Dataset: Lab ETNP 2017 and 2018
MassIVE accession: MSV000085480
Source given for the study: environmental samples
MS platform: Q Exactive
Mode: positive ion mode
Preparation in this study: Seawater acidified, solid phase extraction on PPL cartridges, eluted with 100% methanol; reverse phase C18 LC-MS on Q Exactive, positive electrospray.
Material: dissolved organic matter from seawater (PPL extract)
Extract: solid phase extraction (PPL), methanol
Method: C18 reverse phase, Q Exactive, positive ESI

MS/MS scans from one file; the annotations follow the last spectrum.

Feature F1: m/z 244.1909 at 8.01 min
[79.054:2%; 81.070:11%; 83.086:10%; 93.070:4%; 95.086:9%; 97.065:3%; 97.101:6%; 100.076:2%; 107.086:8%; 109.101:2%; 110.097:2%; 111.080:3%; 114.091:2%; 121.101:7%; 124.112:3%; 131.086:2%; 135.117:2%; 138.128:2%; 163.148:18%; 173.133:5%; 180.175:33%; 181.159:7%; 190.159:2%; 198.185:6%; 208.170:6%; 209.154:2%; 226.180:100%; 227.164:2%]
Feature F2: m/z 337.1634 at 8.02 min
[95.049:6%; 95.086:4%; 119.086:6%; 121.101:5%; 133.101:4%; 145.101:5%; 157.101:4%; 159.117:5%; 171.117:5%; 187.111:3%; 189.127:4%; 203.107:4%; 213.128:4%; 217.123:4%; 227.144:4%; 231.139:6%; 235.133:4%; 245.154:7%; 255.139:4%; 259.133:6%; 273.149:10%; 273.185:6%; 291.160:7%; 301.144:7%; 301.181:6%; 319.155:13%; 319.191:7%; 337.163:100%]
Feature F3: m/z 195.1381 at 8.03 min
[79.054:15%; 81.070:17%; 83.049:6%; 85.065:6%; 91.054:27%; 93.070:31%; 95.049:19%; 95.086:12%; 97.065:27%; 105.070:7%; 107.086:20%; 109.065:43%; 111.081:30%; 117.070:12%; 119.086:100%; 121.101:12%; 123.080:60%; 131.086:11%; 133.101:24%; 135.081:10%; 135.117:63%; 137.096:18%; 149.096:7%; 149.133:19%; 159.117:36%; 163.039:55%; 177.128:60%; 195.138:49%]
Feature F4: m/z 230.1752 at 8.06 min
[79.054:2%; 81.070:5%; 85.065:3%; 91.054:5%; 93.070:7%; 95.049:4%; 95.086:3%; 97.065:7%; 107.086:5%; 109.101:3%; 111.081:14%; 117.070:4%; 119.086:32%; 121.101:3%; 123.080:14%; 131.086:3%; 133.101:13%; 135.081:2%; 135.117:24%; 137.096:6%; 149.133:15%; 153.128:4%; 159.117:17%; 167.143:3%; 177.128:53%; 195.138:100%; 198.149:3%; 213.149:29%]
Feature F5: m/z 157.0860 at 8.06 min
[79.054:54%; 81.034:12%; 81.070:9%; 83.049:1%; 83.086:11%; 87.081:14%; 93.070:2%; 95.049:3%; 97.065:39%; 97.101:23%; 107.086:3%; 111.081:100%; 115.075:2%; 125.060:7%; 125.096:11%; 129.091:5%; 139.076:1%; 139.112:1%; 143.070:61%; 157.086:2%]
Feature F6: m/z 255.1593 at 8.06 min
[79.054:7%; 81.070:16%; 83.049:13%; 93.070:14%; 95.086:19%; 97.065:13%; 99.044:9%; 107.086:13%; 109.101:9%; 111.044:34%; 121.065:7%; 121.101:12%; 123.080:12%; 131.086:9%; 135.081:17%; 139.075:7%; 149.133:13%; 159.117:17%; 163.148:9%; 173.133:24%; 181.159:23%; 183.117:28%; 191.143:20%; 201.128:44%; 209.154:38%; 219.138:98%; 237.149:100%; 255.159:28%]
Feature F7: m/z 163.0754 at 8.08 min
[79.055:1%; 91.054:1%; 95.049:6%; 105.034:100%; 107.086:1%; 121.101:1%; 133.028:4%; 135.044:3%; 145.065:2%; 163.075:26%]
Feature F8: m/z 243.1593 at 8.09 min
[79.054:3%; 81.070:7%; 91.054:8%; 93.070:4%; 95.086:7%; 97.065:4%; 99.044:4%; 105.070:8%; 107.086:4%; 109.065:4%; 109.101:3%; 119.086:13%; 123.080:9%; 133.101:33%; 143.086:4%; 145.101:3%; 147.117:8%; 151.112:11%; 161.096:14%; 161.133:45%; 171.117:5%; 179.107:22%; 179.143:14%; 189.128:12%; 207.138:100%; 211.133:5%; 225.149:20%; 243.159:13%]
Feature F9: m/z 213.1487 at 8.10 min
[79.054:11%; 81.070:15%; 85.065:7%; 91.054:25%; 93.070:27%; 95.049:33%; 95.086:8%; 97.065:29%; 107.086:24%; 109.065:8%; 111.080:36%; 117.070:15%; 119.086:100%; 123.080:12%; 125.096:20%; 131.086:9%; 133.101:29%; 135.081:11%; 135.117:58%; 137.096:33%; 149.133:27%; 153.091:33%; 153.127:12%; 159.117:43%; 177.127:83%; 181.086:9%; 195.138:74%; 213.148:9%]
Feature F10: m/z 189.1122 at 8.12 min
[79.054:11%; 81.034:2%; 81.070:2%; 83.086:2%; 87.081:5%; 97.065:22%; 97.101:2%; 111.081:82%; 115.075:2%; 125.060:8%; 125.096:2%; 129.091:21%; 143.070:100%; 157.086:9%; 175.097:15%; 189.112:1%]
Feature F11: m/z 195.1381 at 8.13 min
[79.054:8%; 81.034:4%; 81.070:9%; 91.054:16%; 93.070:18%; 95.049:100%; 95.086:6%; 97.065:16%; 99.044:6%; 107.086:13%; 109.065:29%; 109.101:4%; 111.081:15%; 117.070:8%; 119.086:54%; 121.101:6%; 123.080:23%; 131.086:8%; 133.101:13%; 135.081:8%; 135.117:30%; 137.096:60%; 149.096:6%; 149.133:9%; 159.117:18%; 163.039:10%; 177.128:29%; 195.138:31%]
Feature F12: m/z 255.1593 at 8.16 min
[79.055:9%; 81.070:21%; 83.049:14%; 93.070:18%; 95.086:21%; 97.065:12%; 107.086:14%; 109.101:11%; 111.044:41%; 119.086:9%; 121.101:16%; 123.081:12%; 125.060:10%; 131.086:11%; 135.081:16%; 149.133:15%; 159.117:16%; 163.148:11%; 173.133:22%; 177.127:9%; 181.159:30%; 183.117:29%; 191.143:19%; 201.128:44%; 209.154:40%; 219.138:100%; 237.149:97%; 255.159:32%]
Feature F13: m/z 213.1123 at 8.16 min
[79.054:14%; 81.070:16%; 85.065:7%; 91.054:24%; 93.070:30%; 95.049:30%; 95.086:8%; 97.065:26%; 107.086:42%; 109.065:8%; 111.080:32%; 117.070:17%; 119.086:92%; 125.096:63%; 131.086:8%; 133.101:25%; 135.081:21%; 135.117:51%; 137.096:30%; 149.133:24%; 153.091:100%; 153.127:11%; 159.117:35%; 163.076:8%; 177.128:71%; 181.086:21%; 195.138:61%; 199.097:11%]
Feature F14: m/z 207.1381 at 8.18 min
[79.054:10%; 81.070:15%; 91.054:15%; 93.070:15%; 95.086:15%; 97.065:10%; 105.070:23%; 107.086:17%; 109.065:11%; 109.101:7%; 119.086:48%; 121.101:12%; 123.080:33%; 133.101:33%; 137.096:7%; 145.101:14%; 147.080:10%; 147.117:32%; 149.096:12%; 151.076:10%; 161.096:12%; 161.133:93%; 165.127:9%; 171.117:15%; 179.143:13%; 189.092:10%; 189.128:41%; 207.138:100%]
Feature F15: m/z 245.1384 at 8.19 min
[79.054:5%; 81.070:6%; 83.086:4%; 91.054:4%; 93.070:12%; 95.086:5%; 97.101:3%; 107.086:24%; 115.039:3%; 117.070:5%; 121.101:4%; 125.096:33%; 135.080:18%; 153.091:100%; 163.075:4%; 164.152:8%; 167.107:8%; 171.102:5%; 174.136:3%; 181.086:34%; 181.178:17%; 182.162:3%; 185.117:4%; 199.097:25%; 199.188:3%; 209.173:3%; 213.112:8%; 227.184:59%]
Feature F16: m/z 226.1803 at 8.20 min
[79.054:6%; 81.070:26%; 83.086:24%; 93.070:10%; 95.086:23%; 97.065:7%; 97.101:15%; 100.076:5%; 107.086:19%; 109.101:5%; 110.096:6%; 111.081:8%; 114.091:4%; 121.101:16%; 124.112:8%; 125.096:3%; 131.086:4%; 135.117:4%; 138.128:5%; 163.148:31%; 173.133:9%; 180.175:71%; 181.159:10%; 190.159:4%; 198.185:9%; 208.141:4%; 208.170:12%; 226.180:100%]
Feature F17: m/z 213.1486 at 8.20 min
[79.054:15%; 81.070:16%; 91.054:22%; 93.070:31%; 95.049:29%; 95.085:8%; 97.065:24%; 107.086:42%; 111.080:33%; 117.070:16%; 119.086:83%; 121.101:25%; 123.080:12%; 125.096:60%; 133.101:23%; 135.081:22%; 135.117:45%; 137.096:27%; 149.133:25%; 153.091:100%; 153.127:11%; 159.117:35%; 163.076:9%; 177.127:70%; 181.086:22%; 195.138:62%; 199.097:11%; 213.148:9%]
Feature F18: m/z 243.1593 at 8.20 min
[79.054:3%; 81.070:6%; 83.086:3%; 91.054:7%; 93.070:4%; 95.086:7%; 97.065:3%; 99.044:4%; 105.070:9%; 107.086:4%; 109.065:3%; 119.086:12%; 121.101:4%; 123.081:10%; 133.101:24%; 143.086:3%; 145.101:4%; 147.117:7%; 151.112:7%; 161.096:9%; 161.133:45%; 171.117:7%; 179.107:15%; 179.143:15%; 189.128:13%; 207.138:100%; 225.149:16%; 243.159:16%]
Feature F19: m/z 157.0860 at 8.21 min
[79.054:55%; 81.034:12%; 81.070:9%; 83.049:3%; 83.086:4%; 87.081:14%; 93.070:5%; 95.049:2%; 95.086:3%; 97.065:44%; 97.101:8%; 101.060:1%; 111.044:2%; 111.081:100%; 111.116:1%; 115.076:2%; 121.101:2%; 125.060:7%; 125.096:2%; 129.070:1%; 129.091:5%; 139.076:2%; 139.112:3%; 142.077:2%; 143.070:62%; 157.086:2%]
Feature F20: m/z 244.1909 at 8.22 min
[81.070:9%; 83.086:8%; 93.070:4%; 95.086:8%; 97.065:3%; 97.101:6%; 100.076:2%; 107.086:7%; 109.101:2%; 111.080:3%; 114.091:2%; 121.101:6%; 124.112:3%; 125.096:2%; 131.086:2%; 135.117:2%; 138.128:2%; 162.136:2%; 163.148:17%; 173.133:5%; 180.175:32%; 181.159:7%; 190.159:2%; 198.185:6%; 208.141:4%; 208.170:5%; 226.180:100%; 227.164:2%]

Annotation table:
F1 (244.1909): Ion C13H26NO3+, likely [M+H]+ of C13H25NO3; structure open.
Peaks: 226.180 C13H24NO2+ (loss of H2O); 208.170 C13H22NO+ (loss of 2 H2O); 198.185 C12H24NO+ (loss of CH2O2); 181.159 C12H21O+ (loss of CH5NO2); 180.175 C12H22N+ (loss of CH2O2 + H2O); 173.133 C13H17+ (loss of H9NO3); 163.148 C12H19+ (loss of CH7NO3); 121.101 C9H13+ (loss of C4H13NO3); 107.086 C8H11+ (loss of C5H15NO3); 97.101 C7H13+ (loss of C6H13NO3); 95.086 C7H11+ (loss of C6H15NO3); 93.070 C7H9+ (loss of C6H17NO3); 83.086 C6H11+ (loss of C7H15NO3); 81.070 C6H9+ (loss of C7H17NO3)
Structure candidates for C13H25NO3 [M+H]+, most likely first: 13-amino-13-oxotridecanoic acid, NC(=O)CCCCCCCCCCCC(=O)O (in silico) 0.21; something else 0.79
F2 (337.1634): Ion C18H25O6+, likely [M+H]+ of C18H24O6; structure open.
Peaks: 337.163 precursor; 319.155 C18H23O5+ (loss of H2O); 301.144 C18H21O4+ (loss of 2 H2O); 291.160 C17H23O4+ (loss of CH2O2); 273.149 C17H21O3+ (loss of CH2O2 + H2O); 259.133 C16H19O3+ (loss of C2H6O3); 255.139 C17H19O2+ (loss of CH6O4); 245.154 C16H21O2+ (loss of C2H4O4); 235.133 C14H19O3+ (loss of C4H6O3); 231.139 C15H19O2+ (loss of C3H6O4); 227.144 C16H19O+ (loss of C2H6O5); 217.123 C14H17O2+ (loss of C4H8O4); 213.128 C15H17O+ (loss of C3H8O5); 203.107 C13H15O2+ (loss of C5H10O4); 189.127 C13H17O+ (loss of C5H8O5); 187.111 C13H15O+ (loss of C5H10O5); 171.117 C13H15+ (loss of C5H10O6); 159.117 C12H15+ (loss of C6H10O6); 157.101 C12H13+ (loss of C6H12O6); 145.101 C11H13+ (loss of C7H12O6); 133.101 C10H13+; 121.101 C9H13+; 119.086 C9H11+; 95.086 C7H11+; 95.049 C6H7O+
F3 (195.1381): The ion is C12H19O2+.
Peaks: 195.138 precursor; 177.128 C12H17O+ (loss of H2O); 159.117 C12H15+ (loss of 2 H2O); 149.133 C11H17+ (loss of CH2O2); 149.096 C10H13O+ (loss of C2H6O); 137.096 C9H13O+ (loss of C3H6O); 135.117 C10H15+ (loss of C2H4O2); 135.081 C9H11O+ (loss of C3H8O); 133.101 C10H13+ (loss of C2H6O2); 131.086 C10H11+ (loss of C2H8O2); 123.080 C8H11O+ (loss of C4H8O); 121.101 C9H13+ (loss of C3H6O2); 119.086 C9H11+ (loss of C3H8O2); 117.070 C9H9+ (loss of C3H10O2); 111.081 C7H11O+ (loss of C5H8O); 109.065 C7H9O+ (loss of C5H10O); 107.086 C8H11+ (loss of C4H8O2); 105.070 C8H9+ (loss of C4H10O2); 97.065 C6H9O+ (loss of C6H10O); 95.086 C7H11+ (loss of C5H8O2); 95.049 C6H7O+ (loss of C6H12O); 93.070 C7H9+ (loss of C5H10O2); 91.054 C7H7+ (loss of C5H12O2); 85.065 C5H9O+ (loss of C7H10O); 83.049 C5H7O+ (loss of C7H12O); 81.070 C6H9+ (loss of C6H10O2); 79.054 C6H7+ (loss of C6H12O2)
F4 (230.1752): Level 3: related to the [M+NH4]+ ion of 3-(5,6-dihydroxyheptyl)-4-methyl-2H-furan-5-one, CC1=C(CCCCC(O)C(C)O)COC1=O, with -O (-15.9949 Da). That gives C12H20O3 ([M+NH4]+). The link is tentative.
Peaks: 213.149 C12H21O3+ (loss of NH3); 195.138 C12H19O2+ (loss of H2O + NH3); 177.128 C12H17O+ (loss of 2 H2O + NH3); 159.117 C12H15+ (loss of H9NO3); 149.133 C11H17+ (loss of CH7NO3); 137.096 C9H13O+ (loss of C3H11NO2); 135.117 C10H15+ (loss of C2H9NO3); 135.081 C9H11O+ (loss of C3H13NO2); 133.101 C10H13+ (loss of C2H11NO3); 123.080 C8H11O+ (loss of C4H13NO2); 121.101 C9H13+ (loss of C3H11NO3); 119.086 C9H11+ (loss of C3H13NO3); 117.070 C9H9+ (loss of C3H15NO3); 111.081 C7H11O+ (loss of C5H13NO2); 109.101 C8H13+ (loss of C4H11NO3); 107.086 C8H11+ (loss of C4H13NO3); 97.065 C6H9O+ (loss of C6H15NO2); 95.086 C7H11+ (loss of C5H13NO3); 95.049 C6H7O+ (loss of C6H17NO2); 93.070 C7H9+ (loss of C5H15NO3); 91.054 C7H7+ (loss of C5H17NO3); 81.070 C6H9+ (loss of C6H15NO3); 79.054 C6H7+ (loss of C6H17NO3)
F5 (157.0860): The ion is C8H13O3+.
Peaks: 157.086 precursor; 143.070 C7H11O3+ (loss of CH2); 129.091 C7H13O2+ (loss of CO); 125.060 C7H9O2+ (loss of CH4O); 111.081 C7H11O+ (loss of CH2O2); 97.065 C6H9O+ (loss of C2H4O2); 87.081 C5H11O+ (loss of C3H2O2); 83.086 C6H11+ (loss of C2H2O3); 81.070 C6H9+ (loss of C2H4O3); 81.034 C5H5O+ (loss of C3H8O2); 79.054 C6H7+ (loss of C2H6O3)
F6 (255.1593): The ion is C14H23O4+. Confidence 1.00.
Peaks: 255.159 precursor; 237.149 C14H21O3+ (loss of H2O); 219.138 C14H19O2+ (loss of 2 H2O); 209.154 C13H21O2+ (loss of CH2O2); 201.128 C14H17O+ (loss of 3 H2O); 191.143 C13H19O+ (loss of CH2O2 + H2O); 183.117 C14H15+ (loss of H8O4); 181.159 C12H21O+ (loss of C2H2O3); 173.133 C13H17+ (loss of CH6O4); 163.148 C12H19+ (loss of C2H4O4); 159.117 C12H15+ (loss of C2H8O4); 149.133 C11H17+ (loss of C3H6O4); 139.075 C8H11O2+ (loss of C6H12O2); 135.081 C9H11O+ (loss of C5H12O3); 131.086 C10H11+ (loss of C4H12O4); 123.080 C8H11O+ (loss of C6H12O3); 121.101 C9H13+ (loss of C5H10O4); 121.065 C8H9O+ (loss of C6H14O3); 111.044 C6H7O2+ (loss of C8H16O2); 109.101 C8H13+ (loss of C6H10O4); 107.086 C8H11+ (loss of C6H12O4); 99.044 C5H7O2+ (loss of C9H16O2); 97.065 C6H9O+ (loss of C8H14O3); 95.086 C7H11+ (loss of C7H12O4); 93.070 C7H9+ (loss of C7H14O4); 83.049 C5H7O+ (loss of C9H16O3); 81.070 C6H9+ (loss of C8H14O4); 79.054 C6H7+ (loss of C8H16O4)
F7 (163.0754): The ion is C10H11O2+. Confidence 1.00.
Peaks: 163.075 precursor; 105.034 C7H5O+ (loss of C3H6O); 95.049 C6H7O+ (loss of C4H4O)
F8 (243.1593): Ion C13H23O4+, likely [M+H]+ of C13H22O4; structure open. Confidence 0.90.
Peaks: 243.159 precursor; 225.149 C13H21O3+ (loss of H2O); 211.133 C12H19O3+ (loss of CH4O); 207.138 C13H19O2+ (loss of 2 H2O); 189.128 C13H17O+ (loss of 3 H2O); 179.143 C12H19O+ (loss of CH2O2 + H2O); 179.107 C11H15O2+ (loss of C2H8O2); 171.117 C13H15+ (loss of H8O4); 161.133 C12H17+ (loss of CH6O4); 161.096 C11H13O+ (loss of C2H10O3); 151.112 C10H15O+ (loss of C3H8O3); 147.117 C11H15+ (loss of C2H8O4); 143.086 C11H11+ (loss of C2H12O4); 133.101 C10H13+ (loss of C3H10O4); 123.080 C8H11O+ (loss of C5H12O3); 119.086 C9H11+ (loss of C4H12O4); 107.086 C8H11+ (loss of C5H12O4); 105.070 C8H9+ (loss of C5H14O4); 97.065 C6H9O+ (loss of C7H14O3); 95.086 C7H11+ (loss of C6H12O4); 91.054 C7H7+ (loss of C6H16O4); 81.070 C6H9+ (loss of C7H14O4)
F9 (213.1487): The ion is C12H21O3+. Confidence 1.00.
Peaks: 213.148 precursor; 195.138 C12H19O2+ (loss of H2O); 177.127 C12H17O+ (loss of 2 H2O); 159.117 C12H15+ (loss of 3 H2O); 153.127 C10H17O+ (loss of C2H4O2); 153.091 C9H13O2+ (loss of C3H8O); 149.133 C11H17+ (loss of CH2O2 + H2O); 137.096 C9H13O+ (loss of C3H8O2); 135.117 C10H15+ (loss of C2H6O3); 135.081 C9H11O+ (loss of C3H10O2); 133.101 C10H13+ (loss of C2H8O3); 131.086 C10H11+ (loss of C2H10O3); 125.096 C8H13O+ (loss of C4H8O2); 123.080 C8H11O+ (loss of C4H10O2); 119.086 C9H11+ (loss of C3H10O3); 117.070 C9H9+ (loss of C3H12O3); 111.080 C7H11O+ (loss of C5H10O2); 109.065 C7H9O+ (loss of C5H12O2); 107.086 C8H11+ (loss of C4H10O3); 97.065 C6H9O+ (loss of C6H12O2); 95.086 C7H11+ (loss of C5H10O3); 95.049 C6H7O+ (loss of C6H14O2); 93.070 C7H9+ (loss of C5H12O3); 91.054 C7H7+ (loss of C5H14O3); 85.065 C5H9O+ (loss of C7H12O2); 81.070 C6H9+ (loss of C6H12O3); 79.054 C6H7+ (loss of C6H14O3)
F10 (189.1122): Ion C9H17O4+, likely [M+H]+ of C9H16O4; structure open. Confidence 0.97.
Peaks: 189.112 precursor; 175.097 C8H15O4+ (loss of CH2); 157.086 C8H13O3+ (loss of CH4O); 143.070 C7H11O3+ (loss of C2H6O); 129.091 C7H13O2+ (loss of C2H4O2); 125.060 C7H9O2+ (loss of C2H8O2); 111.081 C7H11O+ (loss of C2H6O3); 97.065 C6H9O+ (loss of C3H8O3); 87.081 C5H11O+ (loss of C4H6O3); 79.054 C6H7+ (loss of C3H10O4)
F11 (195.1381): The ion is C12H19O2+. Confidence 1.00.
Peaks: 195.138 precursor; 177.128 C12H17O+ (loss of H2O); 159.117 C12H15+ (loss of 2 H2O); 149.133 C11H17+ (loss of CH2O2); 149.096 C10H13O+ (loss of C2H6O); 137.096 C9H13O+ (loss of C3H6O); 135.117 C10H15+ (loss of C2H4O2); 135.081 C9H11O+ (loss of C3H8O); 133.101 C10H13+ (loss of C2H6O2); 131.086 C10H11+ (loss of C2H8O2); 123.080 C8H11O+ (loss of C4H8O); 121.101 C9H13+ (loss of C3H6O2); 119.086 C9H11+ (loss of C3H8O2); 117.070 C9H9+ (loss of C3H10O2); 111.081 C7H11O+ (loss of C5H8O); 109.065 C7H9O+ (loss of C5H10O); 107.086 C8H11+ (loss of C4H8O2); 99.044 C5H7O2+ (loss of C7H12); 97.065 C6H9O+ (loss of C6H10O); 95.086 C7H11+ (loss of C5H8O2); 95.049 C6H7O+ (loss of C6H12O); 93.070 C7H9+ (loss of C5H10O2); 91.054 C7H7+ (loss of C5H12O2); 81.070 C6H9+ (loss of C6H10O2); 79.054 C6H7+ (loss of C6H12O2)
F12 (255.1593): Ion C14H23O4+, likely [M+H]+ of C14H22O4; structure open. Confidence 0.79.
Peaks: 255.159 precursor; 237.149 C14H21O3+ (loss of H2O); 219.138 C14H19O2+ (loss of 2 H2O); 209.154 C13H21O2+ (loss of CH2O2); 201.128 C14H17O+ (loss of 3 H2O); 191.143 C13H19O+ (loss of CH2O2 + H2O); 183.117 C14H15+ (loss of H8O4); 181.159 C12H21O+ (loss of C2H2O3); 177.127 C12H17O+ (loss of C2H6O3); 173.133 C13H17+ (loss of CH6O4); 163.148 C12H19+ (loss of C2H4O4); 159.117 C12H15+ (loss of C2H8O4); 149.133 C11H17+ (loss of C3H6O4); 135.081 C9H11O+ (loss of C5H12O3); 131.086 C10H11+ (loss of C4H12O4); 125.060 C7H9O2+ (loss of C7H14O2); 123.081 C8H11O+ (loss of C6H12O3); 121.101 C9H13+ (loss of C5H10O4); 119.086 C9H11+ (loss of C5H12O4); 111.044 C6H7O2+ (loss of C8H16O2); 109.101 C8H13+ (loss of C6H10O4); 107.086 C8H11+ (loss of C6H12O4); 97.065 C6H9O+ (loss of C8H14O3); 95.086 C7H11+ (loss of C7H12O4); 93.070 C7H9+ (loss of C7H14O4); 83.049 C5H7O+ (loss of C9H16O3); 81.070 C6H9+ (loss of C8H14O4); 79.055 C6H7+ (loss of C8H16O4)
F13 (213.1123): The ion is C11H17O4+. This ion alone may not settle the call.
Peaks: 199.097 C10H15O4+ (loss of CH2); 181.086 C10H13O3+ (loss of CH4O); 163.076 C10H11O2+ (loss of CH6O2); 153.091 C9H13O2+ (loss of C2H4O2); 137.096 C9H13O+ (loss of C2H4O3); 135.117 C10H15+ (loss of CH2O4); 135.081 C9H11O+ (loss of C2H6O3); 133.101 C10H13+ (loss of CH4O4); 131.086 C10H11+ (loss of CH6O4); 125.096 C8H13O+ (loss of C3H4O3); 119.086 C9H11+ (loss of C2H6O4); 117.070 C9H9+ (loss of C2H8O4); 111.080 C7H11O+ (loss of C4H6O3); 109.065 C7H9O+ (loss of C4H8O3); 107.086 C8H11+ (loss of C3H6O4); 97.065 C6H9O+ (loss of C5H8O3); 95.086 C7H11+ (loss of C4H6O4); 95.049 C6H7O+ (loss of C5H10O3); 93.070 C7H9+ (loss of C4H8O4); 91.054 C7H7+ (loss of C4H10O4); 85.065 C5H9O+ (loss of C6H8O3); 81.070 C6H9+ (loss of C5H8O4); 79.054 C6H7+ (loss of C5H10O4)
F14 (207.1381): The ion is C13H19O2+. Confidence 1.00.
Peaks: 207.138 precursor; 189.128 C13H17O+ (loss of H2O); 179.143 C12H19O+ (loss of CO); 171.117 C13H15+ (loss of 2 H2O); 165.127 C11H17O+ (loss of C2H2O); 161.133 C12H17+ (loss of CH2O2); 161.096 C11H13O+ (loss of C2H6O); 151.076 C9H11O2+ (loss of C4H8); 149.096 C10H13O+ (loss of C3H6O); 147.117 C11H15+ (loss of C2H4O2); 147.080 C10H11O+ (loss of C3H8O); 145.101 C11H13+ (loss of C2H6O2); 137.096 C9H13O+ (loss of C4H6O); 133.101 C10H13+ (loss of C3H6O2); 123.080 C8H11O+ (loss of C5H8O); 121.101 C9H13+ (loss of C4H6O2); 119.086 C9H11+ (loss of C4H8O2); 109.101 C8H13+ (loss of C5H6O2); 109.065 C7H9O+ (loss of C6H10O); 107.086 C8H11+ (loss of C5H8O2); 105.070 C8H9+ (loss of C5H10O2); 97.065 C6H9O+ (loss of C7H10O); 95.086 C7H11+ (loss of C6H8O2); 93.070 C7H9+ (loss of C6H10O2); 91.054 C7H7+ (loss of C6H12O2); 81.070 C6H9+ (loss of C7H10O2); 79.054 C6H7+ (loss of C7H12O2)
F15 (245.1384): The ion is C12H21O5+. This ion alone may not settle the call. Confidence 0.94.
Peaks: 213.112 C11H17O4+ (loss of CH4O); 199.097 C10H15O4+ (loss of C2H6O); 185.117 C10H17O3+ (loss of C2H4O2); 181.086 C10H13O3+ (loss of C2H8O2); 171.102 C9H15O3+ (loss of C3H6O2); 167.107 C10H15O2+ (loss of C2H6O3); 163.075 C10H11O2+ (loss of C2H10O3); 153.091 C9H13O2+ (loss of C3H8O3); 135.080 C9H11O+ (loss of C3H10O4); 125.096 C8H13O+ (loss of C4H8O4); 121.101 C9H13+ (loss of C3H8O5); 117.070 C9H9+ (loss of C3H12O5); 107.086 C8H11+ (loss of C4H10O5); 95.086 C7H11+ (loss of C5H10O5); 93.070 C7H9+ (loss of C5H12O5); 91.054 C7H7+ (loss of C5H14O5); 83.086 C6H11+ (loss of C6H10O5); 81.070 C6H9+ (loss of C6H12O5); 79.054 C6H7+ (loss of C6H14O5)
F16 (226.1803): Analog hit: Brassylic acid | O=C(O)CCCCCCCCCCCC(=O)O | [M+H-H2O]+ | delta -0.9840 | +HN -O. That gives C13H24NO2+. Probably O replaced by NH (such as acid to amide); the site is not known. The link is tentative. May be an in-source fragment of F20.
Peaks: 226.180 precursor; 208.170 C13H22NO+ (loss of H2O); 190.159 C13H20N+ (loss of 2 H2O); 181.159 C12H21O+ (loss of CH3NO); 180.175 C12H22N+ (loss of CH2O2); 173.133 C13H17+ (loss of 2 H2O + NH3); 163.148 C12H19+ (loss of CH5NO2); 138.128 C9H16N+ (loss of C4H8O2); 135.117 C10H15+ (loss of C3H9NO2); 131.086 C10H11+ (loss of C3H13NO2); 125.096 C8H13O+ (loss of C5H11NO); 124.112 C8H14N+ (loss of C5H10O2); 121.101 C9H13+ (loss of C4H11NO2); 114.091 C6H12NO+ (loss of C7H12O); 111.081 C7H11O+ (loss of C6H13NO); 110.096 C7H12N+ (loss of C6H12O2); 109.101 C8H13+ (loss of C5H11NO2); 107.086 C8H11+ (loss of C5H13NO2); 100.076 C5H10NO+ (loss of C8H14O); 97.101 C7H13+ (loss of C6H11NO2); 97.065 C6H9O+ (loss of C7H15NO); 95.086 C7H11+ (loss of C6H13NO2); 93.070 C7H9+ (loss of C6H15NO2); 83.086 C6H11+ (loss of C7H13NO2); 81.070 C6H9+ (loss of C7H15NO2); 79.054 C6H7+ (loss of C7H17NO2)
F17 (213.1486): The ion is C12H21O3+. Confidence 1.00.
Peaks: 213.148 precursor; 195.138 C12H19O2+ (loss of H2O); 177.127 C12H17O+ (loss of 2 H2O); 159.117 C12H15+ (loss of 3 H2O); 153.127 C10H17O+ (loss of C2H4O2); 153.091 C9H13O2+ (loss of C3H8O); 149.133 C11H17+ (loss of CH2O2 + H2O); 137.096 C9H13O+ (loss of C3H8O2); 135.117 C10H15+ (loss of C2H6O3); 135.081 C9H11O+ (loss of C3H10O2); 133.101 C10H13+ (loss of C2H8O3); 125.096 C8H13O+ (loss of C4H8O2); 123.080 C8H11O+ (loss of C4H10O2); 121.101 C9H13+ (loss of C3H8O3); 119.086 C9H11+ (loss of C3H10O3); 117.070 C9H9+ (loss of C3H12O3); 111.080 C7H11O+ (loss of C5H10O2); 107.086 C8H11+ (loss of C4H10O3); 97.065 C6H9O+ (loss of C6H12O2); 95.085 C7H11+ (loss of C5H10O3); 95.049 C6H7O+ (loss of C6H14O2); 93.070 C7H9+ (loss of C5H12O3); 91.054 C7H7+ (loss of C5H14O3); 81.070 C6H9+ (loss of C6H12O3); 79.054 C6H7+ (loss of C6H14O3)
F18 (243.1593): Ion C13H23O4+, likely [M+H]+ of C13H22O4; structure open.
Peaks: 243.159 precursor; 225.149 C13H21O3+ (loss of H2O); 207.138 C13H19O2+ (loss of 2 H2O); 189.128 C13H17O+ (loss of 3 H2O); 179.143 C12H19O+ (loss of CH2O2 + H2O); 179.107 C11H15O2+ (loss of C2H8O2); 171.117 C13H15+ (loss of H8O4); 161.133 C12H17+ (loss of CH6O4); 161.096 C11H13O+ (loss of C2H10O3); 151.112 C10H15O+ (loss of C3H8O3); 147.117 C11H15+ (loss of C2H8O4); 133.101 C10H13+ (loss of C3H10O4); 123.081 C8H11O+ (loss of C5H12O3); 119.086 C9H11+ (loss of C4H12O4); 105.070 C8H9+ (loss of C5H14O4); 95.086 C7H11+ (loss of C6H12O4); 93.070 C7H9+ (loss of C6H14O4); 91.054 C7H7+ (loss of C6H16O4); 81.070 C6H9+ (loss of C7H14O4)
F19 (157.0860): The ion is C8H13O3+. Confidence 1.00.
Peaks: 157.086 precursor; 143.070 C7H11O3+ (loss of CH2); 129.091 C7H13O2+ (loss of CO); 125.060 C7H9O2+ (loss of CH4O); 111.081 C7H11O+ (loss of CH2O2); 97.065 C6H9O+ (loss of C2H4O2); 93.070 C7H9+ (loss of CH2O2 + H2O); 87.081 C5H11O+ (loss of C3H2O2); 81.070 C6H9+ (loss of C2H4O3); 81.034 C5H5O+ (loss of C3H8O2); 79.054 C6H7+ (loss of C2H6O3)
F20 (244.1909): Ion C13H26NO3+, likely [M+H]+ of C13H25NO3; structure open. Confidence 0.98.
Peaks: 226.180 C13H24NO2+ (loss of H2O); 208.170 C13H22NO+ (loss of 2 H2O); 198.185 C12H24NO+ (loss of CH2O2); 181.159 C12H21O+ (loss of CH5NO2); 180.175 C12H22N+ (loss of CH2O2 + H2O); 173.133 C13H17+ (loss of H9NO3); 163.148 C12H19+ (loss of CH7NO3); 121.101 C9H13+ (loss of C4H13NO3); 107.086 C8H11+ (loss of C5H15NO3); 97.101 C7H13+ (loss of C6H13NO3); 95.086 C7H11+ (loss of C6H15NO3); 83.086 C6H11+ (loss of C7H15NO3); 81.070 C6H9+ (loss of C7H17NO3)
Structure candidates for C13H25NO3 [M+H]+, most likely first: 13-amino-13-oxotridecanoic acid, NC(=O)CCCCCCCCCCCC(=O)O (in silico) 0.21; something else 0.79
